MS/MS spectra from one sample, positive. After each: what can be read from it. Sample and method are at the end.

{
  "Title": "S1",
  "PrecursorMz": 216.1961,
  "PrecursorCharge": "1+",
  "peaks": [[55.0548, 20.4, "C4H7+"], [57.0704, 18.0, "C4H9+"], [69.0702, 24.1, "C5H9+"], [71.0858, 9.6, "C5H11+"], [81.0700, 38.8, "C6H9+"], [83.0857, 52.8, "C6H11+"], [85.0649, 9.5, "C5H9O+"], [93.0698, 16.8, "C7H9+"], [95.0855, 23.8, "C7H11+"], [97.0648, 17.5, "C6H9O+"], [97.1012, 41.2, "C7H13+"], [107.0855, 33.4, "C8H11+"], [109.1012, 12.1, "C8H13+"], [111.0804, 19.8, "C7H11O+"], [121.1011, 30.0], [123.1166, 10.8, "C9H15+ loss of C3H11NO2"], [125.0959, 18.2], [135.1167, 8.6, "C10H15+ loss of C2H11NO2"], [163.1482, 100.0, "C12H19+ loss of 2 H2O + NH3"], [164.1523, 14.9], [181.1586, 52.6, "C12H21O+ loss of H2O + NH3"], [198.1854, 24.7, "C12H24NO+ loss of H2O"]]
}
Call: Composition C12H26NO2+; not identified further. Likely class: Fatty Acyls. tR 3.4 min.

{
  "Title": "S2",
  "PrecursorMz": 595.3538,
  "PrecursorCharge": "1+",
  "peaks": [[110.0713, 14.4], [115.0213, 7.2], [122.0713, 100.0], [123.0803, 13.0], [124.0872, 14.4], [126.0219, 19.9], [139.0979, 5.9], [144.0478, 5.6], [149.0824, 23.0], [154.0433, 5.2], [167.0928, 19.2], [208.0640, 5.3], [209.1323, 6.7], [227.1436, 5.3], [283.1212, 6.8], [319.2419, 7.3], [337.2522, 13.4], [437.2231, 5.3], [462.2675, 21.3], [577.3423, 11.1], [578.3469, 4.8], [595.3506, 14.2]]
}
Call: No confident match or formula. tR 3.4 min.

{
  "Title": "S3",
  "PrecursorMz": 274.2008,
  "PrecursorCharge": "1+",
  "peaks": [[55.0548, 21.5, "C4H7+"], [67.0547, 21.9, "C5H7+"], [69.0702, 21.9, "C5H9+"], [70.0654, 12.2], [79.0544, 21.4, "C6H7+"], [81.0702, 46.4, "C6H9+"], [83.0857, 22.5, "C6H11+"], [84.0807, 27.3], [91.0542, 30.5, "C7H7+"], [93.0698, 29.7, "C7H9+"], [95.0854, 35.6, "C7H11+"], [105.0697, 45.2, "C8H9+"], [107.0851, 39.8, "C8H11+"], [119.0856, 45.6, "C9H11+"], [131.0855, 26.2, "C10H11+"], [133.1013, 36.5, "C10H13+"], [135.0803, 24.8, "C9H11O+"], [145.1013, 24.7, "C11H13+"], [147.1172, 51.1, "C11H15+"], [159.1168, 20.8, "C12H15+"], [229.1431, 100.0, "C12H21O4+ loss of C2H7N"], [257.1898, 12.2]]
}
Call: Composition C14H28NO4+; not identified further. tR 3.4 min.

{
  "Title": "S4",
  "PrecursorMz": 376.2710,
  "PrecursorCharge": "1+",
  "peaks": [[67.0547, 47.0, "C5H7+"], [69.0703, 48.3, "C5H9+"], [81.0701, 100.0, "C6H9+"], [93.0700, 54.0, "C7H9+"], [95.0491, 36.5, "C6H7O+"], [95.0855, 61.6, "C7H11+"], [97.0648, 54.9, "C6H9O+"], [97.1012, 37.0, "C7H13+"], [99.0805, 89.9, "C6H11O+"], [105.0697, 30.1, "C8H9+"], [107.0856, 44.4, "C8H11+"], [109.0649, 39.7, "C7H9O+"], [109.1013, 38.1, "C8H13+"], [119.0857, 30.2, "C9H11+"], [121.1011, 56.1], [123.0805, 32.0, "C8H11O+"], [125.0963, 51.5, "C8H13O+"], [137.0959, 30.9, "C9H13O+"], [147.1169, 37.7, "C11H15+"], [193.1223, 42.9, "C12H17O2+"], [291.1948, 54.4, "C18H27O3+ loss of CH11NO3"], [323.2203, 80.1, "C19H31O4+ loss of 2 H2O + NH3"]]
}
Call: Composition C19H38NO6+; not identified further. tR 3.5 min.

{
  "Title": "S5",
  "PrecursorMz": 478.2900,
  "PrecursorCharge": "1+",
  "peaks": [[67.0546, 18.4, "C5H7+"], [81.0703, 25.7, "C6H9+"], [84.0810, 19.2, "C5H10N+"], [86.0966, 17.7, "C5H12N+"], [95.0858, 22.8, "C7H11+"], [104.0707, 38.0, "C4H10NO2+"], [104.1070, 68.3, "C5H14NO+"], [107.0856, 18.3, "C8H11+"], [119.0856, 17.2, "C9H11+"], [121.1011, 26.8], [131.0857, 15.2, "C10H11+"], [133.1013, 15.2, "C10H13+"], [145.1012, 15.5, "C11H13+"], [147.1168, 52.1, "C11H15+"], [165.1276, 20.9, "C11H17O+"], [184.0735, 64.6, "C5H15NO4P+"], [192.0686, 51.7], [229.1432, 100.0, "C12H21O4+"], [230.1472, 15.3], [269.1898, 20.6], [287.1991, 29.1], [305.2108, 18.6]]
}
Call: Lipid: LPC 15:2 (C23H44NO7P, [M+H]+). tR 3.6 min.

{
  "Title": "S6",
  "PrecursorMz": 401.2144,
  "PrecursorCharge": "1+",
  "peaks": [[55.0548, 20.1, "C4H7+"], [67.0546, 28.4, "C5H7+"], [79.0544, 25.1, "C6H7+"], [81.0701, 39.6, "C6H9+"], [83.0857, 21.9, "C6H11+"], [93.0699, 37.0, "C7H9+"], [95.0856, 20.8, "C7H11+"], [97.1012, 70.3, "C7H13+"], [107.0856, 51.6, "C8H11+"], [121.1013, 53.2], [125.0962, 97.9, "C8H13O+"], [131.0855, 37.6, "C10H11+"], [135.0804, 21.5, "C9H11O+"], [149.0962, 72.6, "C10H13O+"], [159.0806, 20.1, "C11H11O+"], [167.1067, 47.8, "C10H15O2+"], [177.0911, 45.9, "C11H13O2+"], [189.1122, 100.0, "C9H17O4+"], [195.1013, 30.1, "C11H15O3+"], [195.1379, 30.6, "C12H19O2+"], [213.1122, 27.1, "C11H17O4+"], [401.2171, 23.9, "C20H33O8+ precursor"]]
}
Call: Likely formula C20H32O8 ([M+H]+, ion C20H33O8+). tR 3.6 min.

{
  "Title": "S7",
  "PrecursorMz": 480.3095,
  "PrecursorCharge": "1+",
  "peaks": [[60.0813, 2.8], [81.0701, 2.2], [86.0966, 7.2, "C5H12N+"], [93.0700, 2.2], [95.0857, 2.5], [104.1070, 100.0, "C5H14NO+"], [105.1105, 5.5], [109.0648, 4.2, "C7H9O+"], [121.1013, 2.7], [124.9999, 2.7], [126.0219, 4.5], [184.0733, 31.9, "C5H15NO4P+"], [253.1952, 12.2, "C19H25+"], [254.1986, 4.1], [269.1904, 2.8], [271.2055, 18.7], [272.2090, 5.6], [287.2002, 3.5], [289.2159, 2.2], [461.2914, 3.2], [480.3035, 2.3, "C23H47NO7P+ precursor"]]
}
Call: LPC 15:1, C23H46NO7P, [M+H]+; lysophosphatidylcholine by its class-specific fragments. tR 3.7 min.

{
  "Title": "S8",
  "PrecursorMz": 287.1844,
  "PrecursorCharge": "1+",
  "peaks": [[57.0340, 29.0, "C3H5O+"], [67.0547, 72.6, "C5H7+"], [79.0545, 22.8, "C6H7+"], [81.0701, 100.0, "C6H9+"], [83.0858, 15.7, "C6H11+"], [91.0544, 19.3, "C7H7+"], [93.0699, 57.7, "C7H9+"], [95.0855, 56.9, "C7H11+"], [97.0647, 21.4, "C6H9O+"], [103.0388, 26.6, "C4H7O3+"], [107.0856, 29.2, "C8H11+"], [117.0697, 15.5, "C9H9+"], [121.1012, 25.0], [131.0856, 15.4, "C10H11+"], [133.1012, 25.5, "C10H13+"], [135.1169, 50.6, "C10H15+"], [149.1327, 86.4, "C11H17+"], [159.1169, 74.9, "C12H15+"], [177.1276, 62.3, "C12H17O+"], [195.1379, 86.0, "C12H19O2+ loss of C3H8O3"], [269.1752, 19.8, "C15H25O4+ loss of H2O"], [287.1828, 35.4, "C15H27O5+ precursor"]]
}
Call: Composition C15H27O5+; not identified further. tR 3.7 min.

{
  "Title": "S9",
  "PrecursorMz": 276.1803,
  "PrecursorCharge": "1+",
  "peaks": [[67.0546, 10.1], [79.0544, 7.4, "C6H7+"], [81.0701, 7.5], [93.0699, 10.6, "C7H9+"], [95.0855, 6.3, "C7H11+"], [107.0856, 8.6, "C8H11+"], [109.1012, 11.5, "C8H13+"], [111.0441, 21.9, "C6H7O2+"], [121.1011, 7.6], [135.1168, 12.7, "C10H15+"], [147.1169, 6.7, "C11H15+"], [153.1274, 16.9, "C10H17O+"], [163.1118, 30.6, "C11H15O+"], [173.0964, 7.9, "C12H13O+"], [181.1223, 39.0, "C11H17O2+ loss of C2H9NO3"], [191.1067, 46.3, "C12H15O2+ loss of CH11NO3"], [192.1101, 6.6], [209.1174, 17.4, "C12H17O3+ loss of CH9NO2"], [227.1279, 100.0, "C12H19O4+ loss of CH7NO"], [228.1310, 14.6], [241.1433, 33.8, "C13H21O4+ loss of H2O + NH3"], [242.1470, 6.8]]
}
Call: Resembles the [M+NH4]+ spectrum of 4-Oxododecanedioic acid (O=C(O)CCCCCCCC(=O)CCC(=O)O, m/z 262.1649); the precursor differs by +CH2. 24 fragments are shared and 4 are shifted. Ion C13H26NO5+, neutral C13H22O5. Treat the relationship as a lead only. tR 3.7 min.

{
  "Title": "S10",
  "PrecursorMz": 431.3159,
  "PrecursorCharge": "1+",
  "peaks": [[81.0700, 15.6, "C6H9+"], [93.0699, 11.3, "C7H9+"], [95.0856, 22.7, "C7H11+"], [105.0700, 9.1, "C8H9+"], [107.0856, 13.9, "C8H11+"], [109.1012, 10.8, "C8H13+"], [119.0856, 13.1, "C9H11+"], [121.1012, 8.9], [133.1011, 10.6, "C10H13+"], [145.1012, 17.5, "C11H13+"], [146.0268, 9.9], [147.1170, 13.2, "C11H15+"], [159.1170, 17.2, "C12H15+"], [161.1325, 10.4, "C12H17+"], [171.1171, 8.5, "C13H15+"], [199.1482, 8.6, "C15H19+"], [213.1643, 14.0, "C16H21+"], [227.1793, 12.9, "C17H23+"], [241.1951, 10.2, "C18H25+"], [255.2111, 8.8, "C19H27+"], [413.3053, 100.0, "C27H41O3+ loss of H2O"], [414.3090, 30.2]]
}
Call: [M+H-2H2O]+ of C27H46O6: CC(CCCC(CO)C(=O)O)C1CCC2C3C(O)CC4CC(O)CCC4(C)C3CC(O)C12C, or an isomer much like it. Likely class: Steroids and steroid derivatives. tR 3.8 min.
Ranked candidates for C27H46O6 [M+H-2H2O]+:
- CC(CCCC(CO)C(=O)O)C1CCC2C3C(O)CC4CC(O)CCC4(C)C3CC(O)C12C 0.32
- CC(CCC(O)C(C)C(=O)O)C1CCC2C3C(O)CC4CC(O)CCC4(C)C3CC(O)C12C 0.07
- CC(CC(O)CC(C)C1CCC2C3C(O)CC4CC(O)CCC4(C)C3CC(O)C12C)C(=O)O 0.04
- not listed 0.57

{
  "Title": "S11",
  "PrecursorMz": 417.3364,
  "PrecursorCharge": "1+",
  "peaks": [[67.0546, 27.9, "C5H7+"], [81.0700, 57.9, "C6H9+"], [93.0700, 28.7, "C7H9+"], [95.0856, 50.9, "C7H11+"], [97.1011, 26.7, "C7H13+"], [105.0699, 24.6, "C8H9+"], [107.0856, 46.7, "C8H11+"], [109.1011, 55.5, "C8H13+"], [119.0855, 35.7, "C9H11+"], [121.1012, 30.7], [125.0963, 38.3], [133.1011, 34.1, "C10H13+"], [135.1166, 31.9, "C10H15+"], [145.1008, 33.9, "C11H13+"], [147.1171, 33.8, "C11H15+"], [159.1172, 34.5, "C12H15+"], [230.1216, 48.2], [381.3150, 77.7, "C27H41O+ loss of 2 H2O"], [382.3206, 29.9], [399.3259, 100.0, "C27H43O2+ loss of H2O"], [400.3297, 37.0], [417.3351, 34.9, "C27H45O3+ precursor"]]
}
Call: Level 3: related to the [M+H]+ ion of a known compound, CC(C)CCCC(C)C1CCC2C3CC4OC45CC(O)CCC5(C)C3CCC12C, with +O -H2 (+13.9793 Da). (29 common, 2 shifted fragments) Ion C27H45O3+, neutral C27H44O3. The scaffold is a hypothesis. tR 3.8 min.

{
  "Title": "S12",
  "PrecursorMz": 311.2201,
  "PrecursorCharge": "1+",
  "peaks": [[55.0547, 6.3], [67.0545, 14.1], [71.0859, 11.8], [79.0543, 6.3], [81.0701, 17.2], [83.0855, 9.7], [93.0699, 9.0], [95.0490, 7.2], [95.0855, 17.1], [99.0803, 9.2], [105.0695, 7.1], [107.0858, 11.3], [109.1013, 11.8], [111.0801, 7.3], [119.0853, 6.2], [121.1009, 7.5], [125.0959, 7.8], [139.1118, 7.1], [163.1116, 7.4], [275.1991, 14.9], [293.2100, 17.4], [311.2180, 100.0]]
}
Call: Unknown. tR 3.9 min.

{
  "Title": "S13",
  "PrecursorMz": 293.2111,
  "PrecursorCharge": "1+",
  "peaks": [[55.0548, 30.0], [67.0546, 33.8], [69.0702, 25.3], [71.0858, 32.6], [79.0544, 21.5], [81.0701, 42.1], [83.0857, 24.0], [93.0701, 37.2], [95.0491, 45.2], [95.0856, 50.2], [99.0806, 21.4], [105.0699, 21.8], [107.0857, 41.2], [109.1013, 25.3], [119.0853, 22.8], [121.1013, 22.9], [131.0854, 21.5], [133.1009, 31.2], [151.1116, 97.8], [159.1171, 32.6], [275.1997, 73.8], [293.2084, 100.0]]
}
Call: Unassigned. tR 3.9 min.

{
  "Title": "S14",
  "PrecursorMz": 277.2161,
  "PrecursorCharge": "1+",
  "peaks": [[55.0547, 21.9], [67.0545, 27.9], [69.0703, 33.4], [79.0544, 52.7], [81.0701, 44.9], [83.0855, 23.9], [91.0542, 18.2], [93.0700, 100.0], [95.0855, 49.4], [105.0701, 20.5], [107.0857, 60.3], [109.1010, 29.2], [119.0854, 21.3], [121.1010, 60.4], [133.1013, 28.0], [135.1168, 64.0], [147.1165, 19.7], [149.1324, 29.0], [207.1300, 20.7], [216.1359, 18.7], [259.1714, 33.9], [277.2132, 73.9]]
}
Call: Unassigned. tR 4.0 min.

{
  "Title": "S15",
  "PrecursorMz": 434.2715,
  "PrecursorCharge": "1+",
  "peaks": [[67.0546, 5.0, "C5H7+"], [81.0700, 7.7, "C6H9+"], [93.0698, 5.5, "C7H9+"], [95.0854, 8.7, "C7H11+"], [107.0854, 5.9, "C8H11+"], [121.1011, 19.1], [125.0963, 6.8, "C8H13O+"], [135.1167, 8.7, "C10H15+"], [138.0550, 10.8], [139.1118, 10.0, "C9H15O+"], [145.1009, 5.6, "C11H13+"], [147.1172, 4.9, "C11H15+"], [163.1118, 14.0, "C11H15O+"], [181.1221, 6.3, "C11H17O2+"], [203.1274, 5.1, "C10H19O4+"], [209.1169, 8.7, "C12H17O3+"], [227.1279, 35.7, "C12H19O4+"], [228.1319, 5.1], [229.1434, 15.8, "C12H21O4+"], [245.1382, 100.0, "C12H21O5+"], [246.1414, 13.2], [381.2282, 9.8, "C21H33O6+ loss of 2 H2O + NH3"]]
}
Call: Likely formula C21H36O8 ([M+NH4]+, ion C21H40NO8+). tR 4.2 min.

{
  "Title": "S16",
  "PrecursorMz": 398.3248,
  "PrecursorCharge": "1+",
  "peaks": [[55.0546, 3.3, "C4H7+"], [67.0546, 4.1, "C5H7+"], [69.0702, 3.8, "C5H9+"], [71.0858, 3.3, "C5H11+"], [81.0701, 7.8, "C6H9+"], [83.0857, 2.8, "C6H11+"], [93.0699, 4.0, "C7H9+"], [95.0855, 8.0, "C7H11+"], [97.1011, 3.0, "C7H13+"], [99.0803, 2.3, "C6H11O+"], [102.0913, 14.9, "C5H12NO+"], [105.0697, 2.3, "C8H9+"], [107.0855, 3.9, "C8H11+"], [109.1011, 5.4, "C8H13+"], [119.0853, 2.7, "C9H11+"], [121.1010, 3.9], [133.1010, 3.5, "C10H13+"], [135.1166, 2.5, "C10H15+"], [145.1013, 2.4, "C11H13+"], [317.1768, 2.5], [335.1881, 4.7], [398.3264, 100.0, "C23H44NO4+ precursor"]]
}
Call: Composition C23H44NO4+; not identified further. tR 4.3 min.

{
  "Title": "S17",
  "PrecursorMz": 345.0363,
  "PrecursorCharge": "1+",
  "peaks": [[58.9955, 7.3, "C2H3S+"], [67.0545, 4.8, "C5H7+"], [69.0704, 2.6], [81.0701, 4.4], [83.0854, 2.6], [86.9901, 5.2, "C3H3OS+"], [89.0600, 2.3], [93.0696, 4.2], [95.0854, 10.4], [107.0853, 2.9], [109.1014, 5.0], [121.1009, 2.6], [145.1008, 2.7], [241.0427, 29.3, "C13H9N2OS+"], [242.0464, 5.3], [257.9790, 2.4], [258.0040, 39.5, "C13H8NOS2+ loss of C3H5NO2"], [259.0065, 5.9], [294.2137, 2.5], [299.0298, 57.3, "C15H11N2OS2+ loss of CH2O2"], [300.0316, 9.7], [345.0365, 100.0, "C16H13N2O3S2+ precursor"]]
}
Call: Likely formula C16H12N2O3S2 ([M+H]+, ion C16H13N2O3S2+). tR 4.3 min.
Ranked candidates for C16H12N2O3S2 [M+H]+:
- O=C(O)C1CSC(C2=NC3=CC(C=c4cc(O)ccc4=C3)S2)=N1 0.08
- COc1ccc2c(ccc3nc(C4=NC(C(=O)O)CS4)sc32)c1 (in silico) 0.05
- not listed 0.87

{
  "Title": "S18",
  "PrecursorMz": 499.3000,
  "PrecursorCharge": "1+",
  "peaks": [[81.0701, 38.6, "C6H9+"], [95.0856, 77.3, "C7H11+"], [105.0700, 32.8, "C8H9+"], [107.0857, 50.9, "C8H11+"], [109.1013, 38.4, "C8H13+"], [119.0855, 58.0, "C9H11+"], [121.1012, 100.0], [133.1013, 54.3, "C10H13+"], [145.1013, 46.6, "C11H13+"], [147.1168, 53.1, "C11H15+"], [157.1015, 30.1, "C12H13+"], [159.1170, 72.7, "C12H15+"], [161.1324, 39.5, "C12H17+"], [162.0551, 40.8], [173.1324, 74.9, "C13H17+"], [175.1483, 60.7, "C13H19+"], [187.1482, 79.5, "C14H19+"], [189.1641, 30.8, "C14H21+"], [191.1431, 51.2, "C13H19O+"], [215.1434, 47.9, "C15H19O+"], [435.2916, 28.7, "C29H39O3+ loss of CH2O2 + H2O"], [481.2951, 34.7, "C30H41O5+ loss of H2O"]]
}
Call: Composition C30H43O6+; not identified further. tR 4.3 min.

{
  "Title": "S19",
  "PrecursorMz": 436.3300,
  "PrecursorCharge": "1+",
  "peaks": [[67.0545, 45.0, "C5H7+"], [71.0858, 43.7, "C5H11+"], [81.0701, 74.4, "C6H9+"], [93.0698, 49.8, "C7H9+"], [95.0855, 66.7, "C7H11+"], [99.0806, 47.9, "C6H11O+"], [107.0853, 56.0, "C8H11+"], [109.1012, 66.5, "C8H13+"], [121.1012, 41.7], [125.0961, 64.3, "C8H13O+"], [133.1009, 42.7, "C10H13+"], [135.1166, 39.4, "C10H15+"], [149.1326, 46.5, "C11H17+"], [155.1065, 42.0, "C9H15O2+"], [159.1171, 65.0, "C12H15+"], [161.1326, 47.7, "C12H17+"], [173.1172, 100.0, "C9H17O3+"], [173.1325, 39.6, "C13H17+"], [177.1276, 39.4, "C12H17O+"], [187.1328, 73.1, "C10H19O3+"], [187.1483, 42.6, "C14H19+"], [277.2157, 57.3]]
}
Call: Composition C22H46NO7+; not identified further. tR 4.3 min.

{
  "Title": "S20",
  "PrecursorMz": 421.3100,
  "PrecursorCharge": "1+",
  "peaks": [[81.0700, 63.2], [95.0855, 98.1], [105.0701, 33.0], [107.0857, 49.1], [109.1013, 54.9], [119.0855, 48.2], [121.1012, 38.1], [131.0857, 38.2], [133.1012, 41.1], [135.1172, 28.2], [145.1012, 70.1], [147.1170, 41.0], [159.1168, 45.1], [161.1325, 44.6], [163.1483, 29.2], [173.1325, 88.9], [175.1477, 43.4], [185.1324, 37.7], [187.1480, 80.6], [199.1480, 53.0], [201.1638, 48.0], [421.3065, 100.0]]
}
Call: Unknown. tR 4.3 min.

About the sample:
Organism or sample type: Mus musculus
Instrument: Q Exactive
Study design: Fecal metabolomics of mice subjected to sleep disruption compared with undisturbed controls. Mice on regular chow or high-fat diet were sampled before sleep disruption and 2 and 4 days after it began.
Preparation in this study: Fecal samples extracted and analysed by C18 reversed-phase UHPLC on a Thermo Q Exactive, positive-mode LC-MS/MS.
Treatment: sleep disruption
Latitude and longitude as deposited: 42.06 N, 87.67 W
Time: before sleep disruption
Strain: C57BL/6N
Material: feces
Method: C18 RP UHPLC, Q Exactive, positive mode
Medium: regular chow diet
Title: ONR MouseStudy
